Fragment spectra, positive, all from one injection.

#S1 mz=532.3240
**Major (> 20 %)** 70.065 [C4H8N+] 86.096 [C5H12N+] 120.081 [C8H10N+] 532.324 [C26H42N7O5+ (precursor)]
**Moderate (5–20 %)** 72.081 [C4H10N+] 84.044 [C4H6NO+] 84.081 [C5H10N+] 112.087 [C5H10N3+] 115.086 [C5H11N2O+] 116.071 [C5H10NO2+] 129.102 [C6H13N2O+] 140.082 [C6H10N3O+] 158.092 [C6H12N3O2+] 175.119 [C6H15N4O2+] 233.165 [C14H21N2O+] 255.145 [C11H19N4O3+] 272.172 [C11H22N5O3+]
**Minor (≤ 5 %)** 60.056
Annotation: The ion is C26H42N7O5+. (p = 0.99). Observed at 3.4 min.

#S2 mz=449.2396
**Major (> 20 %)** 70.065 [C4H8N+] 72.081 [C4H10N+] 120.081 [C8H10N+] 203.103 [C8H15N2O4+]
**Moderate (5–20 %)** 84.081 [C5H10N+] 86.096 [C5H12N+] 219.150 [C13H19N2O+]
Annotation: Ion C22H33N4O6+, likely [M+H]+ of C22H32N4O6; structure open. (p = 0.99). Observed at 3.7 min.
Candidates for C22H32N4O6 [M+H]+, with the chance of each: CC(C)C(N)C(=O)NC(Cc1ccccc1)C(=O)N1CCCC1C(=O)NC(CO)C(=O)O (in silico): 0.21; none of these: 0.79

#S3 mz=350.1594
**Major (> 20 %)** 114.066 123.044 [C7H7O2+] 145.065 [C10H9O+] 149.060 [C9H9O2+] 279.102 [C18H15O3+] 297.112 [C18H17O4+]
**Moderate (5–20 %)** 68.997 [C3HO2+] 70.065 84.081 86.096 120.081 161.060 [C10H9O2+] 179.070 [C10H11O3+] 187.076 [C12H11O2+] 205.086 [C12H13O3+] 237.091 [C16H13O2+] 315.122 [C18H19O5+] 333.133 [C18H21O6+]
**Minor (≤ 5 %)** 81.070 [C6H9+] 93.070 [C7H9+] 232.080 261.159 298.311
Annotation: The ion is C18H24NO6+. (p = 0.96). Observed at 3.8 min.

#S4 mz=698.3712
**Major (> 20 %)** 70.065 [C4H8N+] 127.087 [C6H11N2O+] 155.082 [C7H11N2O2+]
**Moderate (5–20 %)** 72.081 [C4H10N+] 84.081 [C5H10N+] 86.096 [C5H12N+] 110.071 [C5H8N3+] 169.133 [C9H17N2O+] 323.208 [C16H27N4O3+] 351.202 567.273 698.370 [C31H52N7O11+ (precursor)]
**Minor (≤ 5 %)** 84.044 [C4H6NO+] 129.102 [C6H13N2O+]
Annotation: Ion C31H52N7O11+, likely [M+H]+ of C31H51N7O11; structure open. (p = 0.90). Observed at 4.0 min.
Candidates for C31H51N7O11 [M+H]+, with the chance of each: CCC(C)C(NC(=O)C(CCC(=O)O)NC(=O)C(CO)NC(=O)C(NC(=O)C1CCCN1C(=O)C1CCCN1C(=O)CN)C(C)C)C(=O)O (in silico): 0.07; CC(C)CC(NC(=O)C(CCC(=O)O)NC(=O)C(CO)NC(=O)C(NC(=O)C1CCCN1C(=O)C1CCCN1C(=O)CN)C(C)C)C(=O)O (in silico): 0.06; none of these: 0.87

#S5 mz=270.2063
**Major (> 20 %)** 81.070 [C6H9+] 95.085 [C7H11+] 107.085 [C8H11+] 109.101 [C8H13+] 119.085 [C9H11+] 217.159 [C15H21O+] 223.169 [C14H23O2+] 235.169 [C15H23O2+] 253.180 [C15H25O3+]
**Moderate (5–20 %)** 67.054 [C5H7+] 69.070 [C5H9+] 79.054 [C6H7+] 85.066 [C5H9O+] 86.096 93.070 [C7H9+] 93.917 97.065 [C6H9O+] 105.070 [C8H9+] 121.101 [C9H13+] 123.080 [C8H11O+] 123.117 [C9H15+] 135.117 [C10H15+] 163.148 [C12H19+] 173.133 [C13H17+] 175.148 [C13H19+] 184.144 189.164 [C14H21+] 195.138 [C12H19O2+]
Annotation: The ion is C15H28NO3+. (p = 1.00). Observed at 4.1 min.

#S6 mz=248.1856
**Major (> 20 %)** 135.117 [C10H15+] 149.060 195.138 [C12H19O2+]
**Moderate (5–20 %)** 79.054 [C6H7+] 93.070 [C7H9+] 100.112 133.101 [C10H13+] 177.128 [C12H17O+] 213.149 [C12H21O3+]
**Minor (≤ 5 %)** 107.085 [C8H11+] 121.065 [C8H9O+]
Annotation: Ion C12H26NO4+, likely [M+NH4]+ of C12H22O4; structure open. (p = 0.98). Observed at 4.1 min.

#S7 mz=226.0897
**Major (> 20 %)** 75.026 [C3H7S+] 107.049 [C7H7O+] 178.086 [C10H12NO2+]
**Moderate (5–20 %)** 92.053 [C3H10NS+] 116.972 117.980 161.969 167.070
**Minor (≤ 5 %)** 226.088 [C11H16NO2S+ (precursor)]
Annotation: Ion C11H16NO2S+, likely [M+H]+ of C11H15NO2S; structure open. (p = 0.98). Observed at 4.2 min.
Candidates for C11H15NO2S [M+H]+, with the chance of each: CSCCNC(=O)Cc1ccc(O)cc1 (in silico): 0.22; none of these: 0.78

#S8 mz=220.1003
**Major (> 20 %)** 56.050 [C3H6N+] 71.049 [C4H7O+ (piece *C(=O)CCC)] 104.053 [C4H10NS+] 133.032 [C5H9O2S+ (piece *C(CCSC)C(=O)O)] 150.058 [C5H12NO2S+ (piece *NC(CCSC)C(=O)O)] 172.097 [C8H14NO3+]
**Moderate (5–20 %)** 55.055 61.011 [C2H5S+] 96.081 [C6H10N+] 102.055 [C4H8NO2+] 126.092 [C7H12NO+] 143.073 174.095 [C8H16NOS+]
**Minor (≤ 5 %)** 51.978 54.943
Annotation: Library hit: Met-C4:0; C9H17NO3S; [M+H]+; CCCC(=O)NC(CCSC)C(=O)O. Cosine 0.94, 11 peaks. Observed at 4.4 min.

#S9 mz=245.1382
**Major (> 20 %)** 67.054 83.049 [C5H7O+] 111.044 [C6H7O2+] 111.080 [C7H11O+] 153.127 [C10H17O+] 163.112 [C11H15O+] 181.122 [C11H17O2+] 191.107 [C12H15O2+] 209.117 [C12H17O3+] 227.128 [C12H19O4+]
**Moderate (5–20 %)** 55.018 55.054 70.065 79.054 81.070 [C6H9+] 93.070 95.085 [C7H11+] 97.065 107.085 [C8H11+] 109.101 119.086 [C9H11+] 120.081 121.101 [C9H13+] 131.086 135.117 [C10H15+] 145.101 [C11H13+] 154.074 173.096
Annotation: Formula C12H20O5, ion [M+H]+. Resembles 4-Oxododecanedioic acid (O=C(O)CCCCCCCC(=O)CCC(=O)O) but not peak for peak; possibly an isomer. In shorthand, FA 12:2;O3. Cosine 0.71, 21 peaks. Observed at 4.8 min.

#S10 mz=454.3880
**Major (> 20 %)** 86.096 104.107 383.330 [C27H43O+] 401.341 [C27H45O2+]
**Moderate (5–20 %)** 60.081 69.070 [C5H9+] 81.070 [C6H9+] 95.085 [C7H11+] 119.085 [C9H11+] 125.000 133.101 [C10H13+] 145.101 [C11H13+] 147.117 [C11H15+] 159.116 [C12H15+] 184.073 [C9H12O4+•] 213.164 [C16H21+] 253.195
**Minor (≤ 5 %)** 71.073 93.070 [C7H9+] 105.070 [C8H9+] 109.101 [C8H13+] 131.086 [C10H11+] 161.132 [C12H17+] 255.212
Annotation: The ion is C27H52NO4+. (p = 1.00). Observed at 7.2 min.

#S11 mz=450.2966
**Major (> 20 %)** 67.054 [C5H7+] 81.070 [C6H9+] 84.081 [C5H10N+] 278.284 [C19H36N+] 296.294 [C19H38NO+] 432.286 450.297 [C22H45NO6P+ (precursor)]
**Moderate (5–20 %)** 55.054 56.050 [C3H6N+] 57.034 63.047 69.070 [C5H9+] 70.065 [C4H8N+] 83.085 [C6H11+] 95.085 [C7H11+] 98.984 [H4O4P+] 109.101 [C8H13+] 147.830 155.011 [C3H8O5P+] 175.145 300.674 337.310 376.262 [C19H39NO4P+]
Annotation: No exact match. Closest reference: LPE O-18:2 ([M+H]+ 464.3136), shifted by -14.0157 (-CH2). Likely C22H44NO6P, observed as [M+H]+. Reads as one CH2 fewer (demethylated form or lower homolog). Treat the relationship as a lead only. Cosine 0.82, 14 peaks. Observed at 7.6 min.

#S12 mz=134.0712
**Major (> 20 %)** 93.044 [C5H5N2+] 134.071 [C7H8N3+ (precursor)]
**Moderate (5–20 %)** 63.977 66.034 [C4H4N+] 107.061 [C6H7N2+] 111.055 115.881
Annotation: The ion is C7H8N3+. (p = 1.00). Observed at 9.7 min.

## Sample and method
Organism or sample type: Mus musculus
Mass spectrometer: Q Exactive
Sample: material: cecum; extract: 70% methanol
Title: BAAT knockout mouse metabolome
Tags: Mouse, bile acid, BAAT
